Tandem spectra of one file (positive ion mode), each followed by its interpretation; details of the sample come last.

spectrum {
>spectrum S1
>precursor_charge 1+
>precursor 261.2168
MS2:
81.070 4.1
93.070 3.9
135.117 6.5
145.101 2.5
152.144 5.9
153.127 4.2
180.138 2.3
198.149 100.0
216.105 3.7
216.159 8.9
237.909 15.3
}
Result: Composition C13H29N2O3+; not identified further. (p = 0.98). Observed at 8.2 min.
Ranked candidates for C13H25NO3 [M+NH4]+: 0.17 CN(C)C(=O)CCCCCCCCCC(=O)O (in silico); 0.05 11-(ethylamino)-11-oxoundecanoic acid, CCNC(=O)CCCCCCCCCC(=O)O; 0.78 something else
Peak formulas, by exact mass: 81.070: C6H9+ (C7H20N2O3 lost); 135.117: C10H15+ (C3H14N2O3 lost); 152.144: C10H18N+ (C3H11NO3 lost); 153.127: C10H17O+ (C3H12N2O2 lost); 198.149: C11H20NO2+ (C2H9NO lost); 216.159: C11H22NO3+ (C2H7N lost)

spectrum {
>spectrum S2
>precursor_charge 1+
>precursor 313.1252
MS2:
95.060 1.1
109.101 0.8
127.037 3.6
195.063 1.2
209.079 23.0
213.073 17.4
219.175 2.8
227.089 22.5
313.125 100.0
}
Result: Likely formula C13H22O7 ([M+Na]+, ion C13H22NaO7+). (p = 0.99). Observed at 8.2 min.
Ranked candidates for C13H22O7 [M+Na]+: 0.13 COC(=O)CC(C)OC(=O)CC(C)OC(=O)CC(C)O; 0.87 something else
Peak formulas, by exact mass: 127.037: C4H8NaO3+ (C9H14O4 lost); 195.063: C8H12NaO4+ (C5H10O3 lost); 209.079: C9H14NaO4+ (C4H8O3 lost); 213.073: C8H14NaO5+ (C5H8O2 lost); 227.089: C9H16NaO5+ (C4H6O2 lost); 313.125: C13H22NaO7+ precursor

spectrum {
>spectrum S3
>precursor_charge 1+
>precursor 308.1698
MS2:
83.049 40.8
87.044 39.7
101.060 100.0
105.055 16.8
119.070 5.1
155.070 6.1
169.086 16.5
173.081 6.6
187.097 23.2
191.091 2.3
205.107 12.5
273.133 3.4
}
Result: Likely formula C13H22O7 ([M+NH4]+, ion C13H26NO7+). (p = 1.00). Observed at 8.2 min.
Ranked candidates for C13H22O7 [M+NH4]+: 0.13 COC(=O)CC(C)OC(=O)CC(C)OC(=O)CC(C)O; 0.04 3-[3-(4-hydroxybutanoyloxy)pentanoyloxy]butanoic acid, CCC(CC(=O)OC(C)CC(=O)O)OC(=O)CCCO; 0.83 something else
Peak formulas, by exact mass: 83.049: C5H7O+; 87.044: C4H7O2+; 101.060: C5H9O2+; 105.055: C4H9O3+; 119.070: C5H11O3+ (C8H15NO4 lost); 155.070: C8H11O3+ (C5H15NO4 lost); 169.086: C9H13O3+ (C4H13NO4 lost); 173.081: C8H13O4+ (C5H13NO3 lost); 187.097: C9H15O4+ (C4H11NO3 lost); 205.107: C9H17O5+ (C4H9NO2 lost)

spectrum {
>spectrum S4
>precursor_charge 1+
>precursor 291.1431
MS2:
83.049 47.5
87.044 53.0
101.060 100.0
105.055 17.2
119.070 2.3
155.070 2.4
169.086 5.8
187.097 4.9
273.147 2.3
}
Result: Likely formula C13H22O7 ([M+H]+, ion C13H23O7+). (p = 0.99). Observed at 8.3 min.
Peak formulas, by exact mass: 83.049: C5H7O+; 87.044: C4H7O2+; 101.060: C5H9O2+ (C8H14O5 lost); 105.055: C4H9O3+ (C9H14O4 lost); 169.086: C9H13O3+ (C4H10O4 lost); 187.097: C9H15O4+ (C4H8O3 lost)

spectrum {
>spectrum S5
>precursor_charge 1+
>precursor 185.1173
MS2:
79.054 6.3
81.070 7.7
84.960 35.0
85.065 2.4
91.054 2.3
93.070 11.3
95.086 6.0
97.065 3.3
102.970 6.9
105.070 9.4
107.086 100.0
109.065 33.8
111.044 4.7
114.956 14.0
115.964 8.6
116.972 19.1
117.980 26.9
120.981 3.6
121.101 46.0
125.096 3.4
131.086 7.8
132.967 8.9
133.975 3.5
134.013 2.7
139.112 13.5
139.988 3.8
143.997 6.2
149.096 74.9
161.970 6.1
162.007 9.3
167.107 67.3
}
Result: Composition C10H17O3+; not identified further. (p = 1.00). Observed at 8.3 min.
Peak formulas, by exact mass: 79.054: C6H7+ (C4H10O3 lost); 81.070: C6H9+ (C4H8O3 lost); 93.070: C7H9+ (C3H8O3 lost); 95.086: C7H11+ (C3H6O3 lost); 105.070: C8H9+ (C2H8O3 lost); 107.086: C8H11+ (C2H6O3 lost); 109.065: C7H9O+ (C3H8O2 lost); 111.044: C6H7O2+ (C4H10O lost); 121.101: C9H13+ (CH2O2 + H2O lost); 131.086: C10H11+ (3 H2O lost); 139.112: C9H15O+ (CH2O2 lost); 149.096: C10H13O+ (2 H2O lost); 167.107: C10H15O2+ (H2O lost)

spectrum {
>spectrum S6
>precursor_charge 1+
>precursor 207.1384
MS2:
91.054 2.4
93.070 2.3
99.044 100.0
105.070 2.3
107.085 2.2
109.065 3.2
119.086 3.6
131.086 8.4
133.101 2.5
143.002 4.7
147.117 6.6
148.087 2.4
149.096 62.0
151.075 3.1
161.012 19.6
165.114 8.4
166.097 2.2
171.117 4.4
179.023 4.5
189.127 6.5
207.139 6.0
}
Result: Composition C13H19O2+; not identified further. (p = 0.99). Observed at 8.3 min.
Peak formulas, by exact mass: 99.044: C5H7O2+ (C8H12 lost); 131.086: C10H11+ (C3H8O2 lost); 147.117: C11H15+ (C2H4O2 lost); 149.096: C10H13O+ (C3H6O lost); 171.117: C13H15+ (2 H2O lost); 189.127: C13H17O+ (H2O lost); 207.139: C13H19O2+ precursor

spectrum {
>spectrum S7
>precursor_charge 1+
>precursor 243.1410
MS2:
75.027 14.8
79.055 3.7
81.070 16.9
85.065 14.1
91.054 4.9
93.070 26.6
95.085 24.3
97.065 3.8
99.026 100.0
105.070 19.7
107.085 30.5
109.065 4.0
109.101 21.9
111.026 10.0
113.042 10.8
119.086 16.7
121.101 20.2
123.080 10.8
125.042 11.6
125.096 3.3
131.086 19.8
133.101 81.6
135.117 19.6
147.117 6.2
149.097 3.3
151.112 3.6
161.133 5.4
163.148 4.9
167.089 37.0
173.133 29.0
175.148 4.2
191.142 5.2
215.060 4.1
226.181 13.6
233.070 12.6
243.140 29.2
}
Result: Composition C13H23O2S+; not identified further. (p = 0.94). Observed at 8.4 min.
Peak formulas, by exact mass: 75.027: C3H7S+ (C10H16O2 lost); 81.070: C6H9+ (C7H14O2S lost); 85.065: C5H9O+ (C8H14OS lost); 91.054: C7H7+ (C6H16O2S lost); 93.070: C7H9+ (C6H14O2S lost); 95.085: C7H11+ (C6H12O2S lost); 99.026: C5H7S+ (C8H16O2 lost); 105.070: C8H9+ (C5H14O2S lost); 107.085: C8H11+ (C5H12O2S lost); 109.101: C8H13+ (C5H10O2S lost); 111.026: C6H7S+ (C7H16O2 lost); 113.042: C6H9S+ (C7H14O2 lost); 119.086: C9H11+ (C4H12O2S lost); 121.101: C9H13+ (C4H10O2S lost); 123.080: C8H11O+ (C5H12OS lost); 125.042: C7H9S+ (C6H14O2 lost); 131.086: C10H11+ (C3H12O2S lost); 133.101: C10H13+ (C3H10O2S lost); 135.117: C10H15+ (C3H8O2S lost); 147.117: C11H15+ (C2H8O2S lost); 161.133: C12H17+ (CH6O2S lost); 163.148: C12H19+ (CH4O2S lost); 167.089: C10H15S+ (C3H8O2 lost); 173.133: C13H17+ (H6O2S lost); 175.148: C13H19+ (H4O2S lost); 191.142: C13H19O+ (H4OS lost); 243.140: C13H23O2S+ precursor

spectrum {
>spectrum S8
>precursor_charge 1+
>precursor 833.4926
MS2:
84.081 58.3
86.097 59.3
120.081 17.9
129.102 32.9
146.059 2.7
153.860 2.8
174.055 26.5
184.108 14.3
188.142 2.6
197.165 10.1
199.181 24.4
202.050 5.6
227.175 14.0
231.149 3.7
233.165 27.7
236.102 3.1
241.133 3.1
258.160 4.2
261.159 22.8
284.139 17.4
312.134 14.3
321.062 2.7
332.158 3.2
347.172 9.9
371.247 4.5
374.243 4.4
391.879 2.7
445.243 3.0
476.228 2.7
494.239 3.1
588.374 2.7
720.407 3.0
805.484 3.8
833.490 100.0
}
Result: Likely formula C44H64N8O8 ([M+H]+, ion C44H65N8O8+). Class: Carboxylic acids and derivatives. (p = 0.97). Observed at 8.5 min.
Peak formulas, by exact mass: 84.081: C5H10N+; 86.097: C5H12N+; 120.081: C8H10N+; 129.102: C6H13N2O+; 146.059: C9H8NO+; 174.055: C10H8NO2+; 184.108: C8H14N3O2+; 197.165: C11H21N2O+; 199.181: C11H23N2O+; 202.050: C11H8NO3+; 227.175: C12H23N2O2+; 231.149: C14H19N2O+; 233.165: C14H21N2O+; 241.133: C15H17N2O+; 258.160: C15H20N3O+; 261.159: C15H21N2O2+; 284.139: C16H18N3O2+; 312.134: C17H18N3O3+; 371.247: C26H31N2+; 374.243: C21H32N3O3+; 720.407: C38H54N7O7+ (C6H11NO lost); 833.490: C44H65N8O8+ precursor

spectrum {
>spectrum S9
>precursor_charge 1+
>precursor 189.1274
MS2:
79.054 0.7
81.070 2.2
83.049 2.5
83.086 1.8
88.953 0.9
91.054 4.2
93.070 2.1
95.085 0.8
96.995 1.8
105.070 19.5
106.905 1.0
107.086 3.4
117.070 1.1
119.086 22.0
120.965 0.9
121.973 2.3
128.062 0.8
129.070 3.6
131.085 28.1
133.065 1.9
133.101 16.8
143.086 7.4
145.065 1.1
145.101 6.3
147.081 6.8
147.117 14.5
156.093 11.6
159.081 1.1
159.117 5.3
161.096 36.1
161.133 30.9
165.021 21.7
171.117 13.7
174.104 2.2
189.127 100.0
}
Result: Composition C13H17O+; not identified further. (p = 1.00). Observed at 8.5 min.
Peak formulas, by exact mass: 81.070: C6H9+ (C7H8O lost); 83.049: C5H7O+ (C8H10 lost); 83.086: C6H11+ (C7H6O lost); 91.054: C7H7+ (C6H10O lost); 93.070: C7H9+ (C6H8O lost); 105.070: C8H9+ (C5H8O lost); 107.086: C8H11+ (C5H6O lost); 119.086: C9H11+ (C4H6O lost); 129.070: C10H9+ (C3H8O lost); 131.085: C10H11+ (C3H6O lost); 133.065: C9H9O+ (C4H8 lost); 133.101: C10H13+ (C3H4O lost); 143.086: C11H11+ (C2H6O lost); 145.101: C11H13+ (C2H4O lost); 147.081: C10H11O+ (C3H6 lost); 147.117: C11H15+ (C2H2O lost); 156.093: C12H12+•; 159.117: C12H15+ (CH2O lost); 161.096: C11H13O+ (C2H4 lost); 161.133: C12H17+ (CO lost); 171.117: C13H15+ (H2O lost); 189.127: C13H17O+ precursor

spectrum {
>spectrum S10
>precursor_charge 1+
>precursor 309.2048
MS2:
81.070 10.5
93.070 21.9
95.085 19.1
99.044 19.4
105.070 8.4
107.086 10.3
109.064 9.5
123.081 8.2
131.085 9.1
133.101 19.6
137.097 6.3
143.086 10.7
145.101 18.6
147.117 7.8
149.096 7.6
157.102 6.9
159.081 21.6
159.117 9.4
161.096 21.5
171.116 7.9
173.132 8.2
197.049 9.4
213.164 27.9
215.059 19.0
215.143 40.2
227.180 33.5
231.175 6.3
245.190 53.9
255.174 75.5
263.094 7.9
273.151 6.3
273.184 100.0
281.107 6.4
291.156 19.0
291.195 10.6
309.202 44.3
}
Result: Best ion formula, uncertain: C18H29O4+. (p = 0.83). Observed at 8.5 min.
Peak formulas, by exact mass: 81.070: C6H9+; 93.070: C7H9+; 95.085: C7H11+; 99.044: C5H7O2+; 105.070: C8H9+; 107.086: C8H11+; 109.064: C7H9O+; 123.081: C8H11O+ (C10H18O3 lost); 131.085: C10H11+ (C8H18O4 lost); 133.101: C10H13+ (C8H16O4 lost); 137.097: C9H13O+ (C9H16O3 lost); 143.086: C11H11+ (C7H18O4 lost); 145.101: C11H13+ (C7H16O4 lost); 147.117: C11H15+ (C7H14O4 lost); 149.096: C10H13O+ (C8H16O3 lost); 159.081: C11H11O+ (C7H18O3 lost); 159.117: C12H15+ (C6H14O4 lost); 161.096: C11H13O+ (C7H16O3 lost); 173.132: C13H17+ (C5H12O4 lost); 213.164: C16H21+ (C2H8O4 lost); 215.143: C15H19O+ (C3H10O3 lost); 227.180: C17H23+ (CH6O4 lost); 231.175: C16H23O+ (C2H6O3 lost); 245.190: C17H25O+ (CH2O2 + H2O lost); 255.174: C18H23O+ (3 H2O lost); 273.184: C18H25O2+ (2 H2O lost); 291.195: C18H27O3+ (H2O lost)

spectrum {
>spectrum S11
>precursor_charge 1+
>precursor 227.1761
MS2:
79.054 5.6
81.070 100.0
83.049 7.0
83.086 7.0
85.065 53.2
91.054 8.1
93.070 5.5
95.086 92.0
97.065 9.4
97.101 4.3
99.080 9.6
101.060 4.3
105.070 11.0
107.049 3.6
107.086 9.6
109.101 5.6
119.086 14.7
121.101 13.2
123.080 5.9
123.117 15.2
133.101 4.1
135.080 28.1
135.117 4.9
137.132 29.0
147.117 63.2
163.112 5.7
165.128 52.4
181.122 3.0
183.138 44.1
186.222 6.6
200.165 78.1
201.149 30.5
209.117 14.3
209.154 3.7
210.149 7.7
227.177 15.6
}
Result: Best ion formula, uncertain: C12H23N2O2+. (p = 0.82). Observed at 8.6 min.
Peak formulas, by exact mass: 79.054: C6H7+ (C6H16N2O2 lost); 81.070: C6H9+ (C6H14N2O2 lost); 83.049: C5H7O+ (C7H16N2O lost); 83.086: C6H11+ (C6H12N2O2 lost); 85.065: C5H9O+ (C7H14N2O lost); 91.054: C7H7+ (C5H16N2O2 lost); 93.070: C7H9+ (C5H14N2O2 lost); 95.086: C7H11+ (C5H12N2O2 lost); 97.065: C6H9O+ (C6H14N2O lost); 97.101: C7H13+ (C5H10N2O2 lost); 99.080: C6H11O+ (C6H12N2O lost); 101.060: C5H9O2+ (C7H14N2 lost); 105.070: C8H9+ (C4H14N2O2 lost); 107.086: C8H11+ (C4H12N2O2 lost); 109.101: C8H13+ (C4H10N2O2 lost); 119.086: C9H11+ (C3H12N2O2 lost); 121.101: C9H13+ (C3H10N2O2 lost); 123.080: C8H11O+ (C4H12N2O lost); 123.117: C9H15+ (C3H8N2O2 lost); 133.101: C10H13+ (C2H10N2O2 lost); 135.080: C9H11O+ (C3H12N2O lost); 135.117: C10H15+ (C2H8N2O2 lost); 137.132: C10H17+ (C2H6N2O2 lost); 147.117: C11H15+ (CH8N2O2 lost); 163.112: C11H15O+ (CH8N2O lost); 165.128: C11H17O+ (CH6N2O lost); 183.138: C11H19O2+ (CH4N2 lost); 200.165: C11H22NO2+ (HCN lost); 210.149: C12H20NO2+ (NH3 lost); 227.177: C12H23N2O2+ precursor

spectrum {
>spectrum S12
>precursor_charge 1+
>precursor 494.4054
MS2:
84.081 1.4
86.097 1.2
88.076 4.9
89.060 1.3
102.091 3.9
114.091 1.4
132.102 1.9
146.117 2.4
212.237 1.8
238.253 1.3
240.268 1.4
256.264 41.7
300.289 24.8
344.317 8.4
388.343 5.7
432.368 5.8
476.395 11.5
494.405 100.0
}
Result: Likely formula C26H55NO7 ([M+H]+, ion C26H56NO7+). (p = 0.85). Observed at 8.6 min.
Ranked candidates for C26H55NO7 [M+H]+: 0.09 CCCCCCCCCCCCN(CCOCCO)CCOCCOCCOCCOCCO (in silico); 0.05 CCCCCCCCCCCCN(CCOCCOCCO)CCOCCOCCOCCO (in silico); 0.03 CCCCCCCCCCCCN(CCO)CCOCCOCCOCCOCCOCCO (in silico); 0.83 something else
Peak formulas, by exact mass: 88.076: C4H10NO+; 102.091: C5H12NO+; 132.102: C6H14NO2+; 146.117: C7H16NO2+; 212.237: C14H30N+; 256.264: C16H34NO+; 300.289: C18H38NO2+ (C8H18O5 lost); 344.317: C20H42NO3+ (C6H14O4 lost); 388.343: C22H46NO4+ (C4H10O3 lost); 432.368: C24H50NO5+ (C2H6O2 lost); 476.395: C26H54NO6+ (H2O lost); 494.405: C26H56NO7+ precursor

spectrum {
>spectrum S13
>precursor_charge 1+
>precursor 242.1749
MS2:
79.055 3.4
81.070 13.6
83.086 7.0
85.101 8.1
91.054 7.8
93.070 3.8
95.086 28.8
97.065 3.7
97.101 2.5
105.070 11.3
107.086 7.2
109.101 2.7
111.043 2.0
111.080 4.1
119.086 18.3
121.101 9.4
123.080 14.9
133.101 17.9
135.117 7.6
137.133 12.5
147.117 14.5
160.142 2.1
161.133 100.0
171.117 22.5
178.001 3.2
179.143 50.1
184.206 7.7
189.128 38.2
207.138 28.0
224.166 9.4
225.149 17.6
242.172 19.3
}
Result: Composition C13H24NO3+; not identified further. (p = 0.99). Observed at 8.6 min.
Peak formulas, by exact mass: 81.070: C6H9+ (C7H15NO3 lost); 83.086: C6H11+ (C7H13NO3 lost); 85.101: C6H13+ (C7H11NO3 lost); 91.054: C7H7+ (C6H17NO3 lost); 95.086: C7H11+ (C6H13NO3 lost); 105.070: C8H9+ (C5H15NO3 lost); 107.086: C8H11+ (C5H13NO3 lost); 111.080: C7H11O+ (C6H13NO2 lost); 119.086: C9H11+ (C4H13NO3 lost); 121.101: C9H13+ (C4H11NO3 lost); 123.080: C8H11O+ (C5H13NO2 lost); 133.101: C10H13+ (C3H11NO3 lost); 135.117: C10H15+ (C3H9NO3 lost); 137.133: C10H17+ (C3H7NO3 lost); 147.117: C11H15+ (C2H9NO3 lost); 161.133: C12H17+ (CH7NO3 lost); 171.117: C13H15+ (H9NO3 lost); 179.143: C12H19O+ (CH5NO2 lost); 189.128: C13H17O+ (2 H2O + NH3 lost); 207.138: C13H19O2+ (H2O + NH3 lost); 224.166: C13H22NO2+ (H2O lost); 225.149: C13H21O3+ (NH3 lost)

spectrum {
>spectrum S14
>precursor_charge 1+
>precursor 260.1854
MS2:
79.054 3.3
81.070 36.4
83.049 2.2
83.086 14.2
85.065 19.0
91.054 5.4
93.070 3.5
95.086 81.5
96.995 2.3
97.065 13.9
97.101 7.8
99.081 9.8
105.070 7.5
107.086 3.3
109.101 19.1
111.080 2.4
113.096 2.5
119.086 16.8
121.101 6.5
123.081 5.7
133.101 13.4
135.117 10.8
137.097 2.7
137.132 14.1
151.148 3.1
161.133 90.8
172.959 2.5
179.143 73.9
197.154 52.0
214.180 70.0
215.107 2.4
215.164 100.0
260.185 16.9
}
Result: Composition C13H26NO4+; not identified further. (p = 0.99). Observed at 8.6 min.
Peak formulas, by exact mass: 81.070: C6H9+ (C7H17NO4 lost); 83.086: C6H11+ (C7H15NO4 lost); 85.065: C5H9O+ (C8H17NO3 lost); 91.054: C7H7+ (C6H19NO4 lost); 95.086: C7H11+ (C6H15NO4 lost); 97.065: C6H9O+ (C7H17NO3 lost); 97.101: C7H13+ (C6H13NO4 lost); 99.081: C6H11O+ (C7H15NO3 lost); 105.070: C8H9+ (C5H17NO4 lost); 109.101: C8H13+ (C5H13NO4 lost); 119.086: C9H11+ (C4H15NO4 lost); 121.101: C9H13+ (C4H13NO4 lost); 123.081: C8H11O+ (C5H15NO3 lost); 133.101: C10H13+ (C3H13NO4 lost); 135.117: C10H15+ (C3H11NO4 lost); 137.132: C10H17+ (C3H9NO4 lost); 161.133: C12H17+ (CH9NO4 lost); 179.143: C12H19O+ (CH7NO3 lost); 197.154: C12H21O2+ (CH5NO2 lost); 214.180: C12H24NO2+ (CH2O2 lost); 215.164: C12H23O3+ (CH3NO lost); 260.185: C13H26NO4+ precursor

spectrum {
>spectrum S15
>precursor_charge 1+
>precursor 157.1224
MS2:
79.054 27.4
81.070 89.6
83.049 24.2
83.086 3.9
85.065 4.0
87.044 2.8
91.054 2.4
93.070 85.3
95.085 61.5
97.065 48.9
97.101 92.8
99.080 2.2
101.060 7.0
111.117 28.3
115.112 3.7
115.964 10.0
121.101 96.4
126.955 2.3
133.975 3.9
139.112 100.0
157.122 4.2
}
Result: Likely formula C9H16O2 ([M+H]+, ion C9H17O2+). (p = 0.94). Observed at 8.7 min.
Ranked candidates for C9H16O2 [M+H]+: 0.18 3-Methyl-4-octanolide, CCCCC1OC(=O)CC1C; 0.06 4,4-dimethyl-5-propan-2-yloxolan-2-one, CC(C)C1OC(=O)CC1(C)C; 0.05 4-butyl-4-methyloxolan-2-one, CCCCC1(C)COC(=O)C1; 0.71 something else
Peak formulas, by exact mass: 79.054: C6H7+ (C3H10O2 lost); 81.070: C6H9+ (C3H8O2 lost); 83.049: C5H7O+ (C4H10O lost); 93.070: C7H9+ (C2H8O2 lost); 95.085: C7H11+ (C2H6O2 lost); 97.065: C6H9O+ (C3H8O lost); 97.101: C7H13+ (C2H4O2 lost); 101.060: C5H9O2+ (C4H8 lost); 111.117: C8H15+ (CH2O2 lost); 121.101: C9H13+ (2 H2O lost); 139.112: C9H15O+ (H2O lost); 157.122: C9H17O2+ precursor

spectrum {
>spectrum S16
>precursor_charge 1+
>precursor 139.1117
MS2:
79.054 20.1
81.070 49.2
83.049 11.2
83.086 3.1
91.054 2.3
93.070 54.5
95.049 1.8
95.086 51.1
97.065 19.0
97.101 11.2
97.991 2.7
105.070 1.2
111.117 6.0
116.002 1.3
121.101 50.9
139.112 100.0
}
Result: Composition C9H15O+; not identified further. (p = 1.00). Observed at 8.7 min.
Peak formulas, by exact mass: 79.054: C6H7+ (C3H8O lost); 81.070: C6H9+ (C3H6O lost); 83.049: C5H7O+ (C4H8 lost); 83.086: C6H11+ (C3H4O lost); 91.054: C7H7+ (C2H8O lost); 93.070: C7H9+ (C2H6O lost); 95.086: C7H11+ (C2H4O lost); 97.065: C6H9O+ (C3H6 lost); 97.101: C7H13+ (C2H2O lost); 111.117: C8H15+ (CO lost); 121.101: C9H13+ (H2O lost); 139.112: C9H15O+ precursor

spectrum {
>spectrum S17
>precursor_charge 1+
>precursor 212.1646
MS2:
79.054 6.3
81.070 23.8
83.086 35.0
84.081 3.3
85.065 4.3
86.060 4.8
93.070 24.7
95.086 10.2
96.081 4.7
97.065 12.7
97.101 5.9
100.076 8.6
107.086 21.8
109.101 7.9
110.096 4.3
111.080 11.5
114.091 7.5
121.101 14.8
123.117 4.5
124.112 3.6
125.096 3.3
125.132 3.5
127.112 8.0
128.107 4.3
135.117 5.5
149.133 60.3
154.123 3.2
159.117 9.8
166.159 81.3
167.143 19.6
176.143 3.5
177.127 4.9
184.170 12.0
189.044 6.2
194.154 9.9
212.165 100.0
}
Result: Composition C12H22NO2+; not identified further. (p = 1.00). Observed at 8.7 min.
Peak formulas, by exact mass: 79.054: C6H7+ (C6H15NO2 lost); 81.070: C6H9+ (C6H13NO2 lost); 83.086: C6H11+ (C6H11NO2 lost); 84.081: C5H10N+ (C7H12O2 lost); 85.065: C5H9O+ (C7H13NO lost); 86.060: C4H8NO+ (C8H14O lost); 93.070: C7H9+ (C5H13NO2 lost); 95.086: C7H11+ (C5H11NO2 lost); 96.081: C6H10N+ (C6H12O2 lost); 97.065: C6H9O+ (C6H13NO lost); 97.101: C7H13+ (C5H9NO2 lost); 100.076: C5H10NO+ (C7H12O lost); 107.086: C8H11+ (C4H11NO2 lost); 109.101: C8H13+ (C4H9NO2 lost); 110.096: C7H12N+ (C5H10O2 lost); 111.080: C7H11O+ (C5H11NO lost); 114.091: C6H12NO+ (C6H10O lost); 121.101: C9H13+ (C3H9NO2 lost); 123.117: C9H15+ (C3H7NO2 lost); 124.112: C8H14N+ (C4H8O2 lost); 125.096: C8H13O+ (C4H9NO lost); 125.132: C9H17+ (C3H5NO2 lost); 127.112: C8H15O+ (C4H7NO lost); 128.107: C7H14NO+ (C5H8O lost); 135.117: C10H15+ (C2H7NO2 lost); 149.133: C11H17+ (CH5NO2 lost); 159.117: C12H15+ (2 H2O + NH3 lost); 166.159: C11H20N+ (CH2O2 lost); 167.143: C11H19O+ (CH3NO lost); 176.143: C12H18N+ (2 H2O lost); 177.127: C12H17O+ (H2O + NH3 lost); 184.170: C11H22NO+ (CO lost); 194.154: C12H20NO+ (H2O lost); 212.165: C12H22NO2+ precursor

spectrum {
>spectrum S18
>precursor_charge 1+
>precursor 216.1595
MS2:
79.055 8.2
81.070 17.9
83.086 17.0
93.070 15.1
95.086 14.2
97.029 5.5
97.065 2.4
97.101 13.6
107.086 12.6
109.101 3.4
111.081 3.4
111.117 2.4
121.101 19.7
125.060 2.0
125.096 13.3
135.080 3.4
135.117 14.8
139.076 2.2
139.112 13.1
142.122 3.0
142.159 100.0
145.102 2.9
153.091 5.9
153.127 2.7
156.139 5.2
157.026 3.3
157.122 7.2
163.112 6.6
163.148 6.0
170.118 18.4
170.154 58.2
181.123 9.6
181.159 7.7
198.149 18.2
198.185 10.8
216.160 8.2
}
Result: Likely formula C11H21NO3 ([M+H]+, ion C11H22NO3+). (p = 0.92). Observed at 8.7 min.
Peak formulas, by exact mass: 79.055: C6H7+ (C5H15NO3 lost); 81.070: C6H9+ (C5H13NO3 lost); 83.086: C6H11+ (C5H11NO3 lost); 93.070: C7H9+ (C4H13NO3 lost); 95.086: C7H11+ (C4H11NO3 lost); 97.029: C5H5O2+ (C6H17NO lost); 97.101: C7H13+ (C4H9NO3 lost); 107.086: C8H11+ (C3H11NO3 lost); 121.101: C9H13+ (C2H9NO3 lost); 125.096: C8H13O+ (C3H9NO2 lost); 135.117: C10H15+ (CH7NO3 lost); 139.112: C9H15O+ (C2H7NO2 lost); 142.159: C9H20N+ (C2H2O3 lost); 153.091: C9H13O2+ (C2H9NO lost); 156.139: C9H18NO+ (C2H4O2 lost); 157.122: C9H17O2+ (C2H5NO lost); 163.112: C11H15O+ (2 H2O + NH3 lost); 170.118: C9H16NO2+ (C2H6O lost); 170.154: C10H20NO+ (CH2O2 lost); 181.123: C11H17O2+ (H2O + NH3 lost); 198.149: C11H20NO2+ (H2O lost); 216.160: C11H22NO3+ precursor
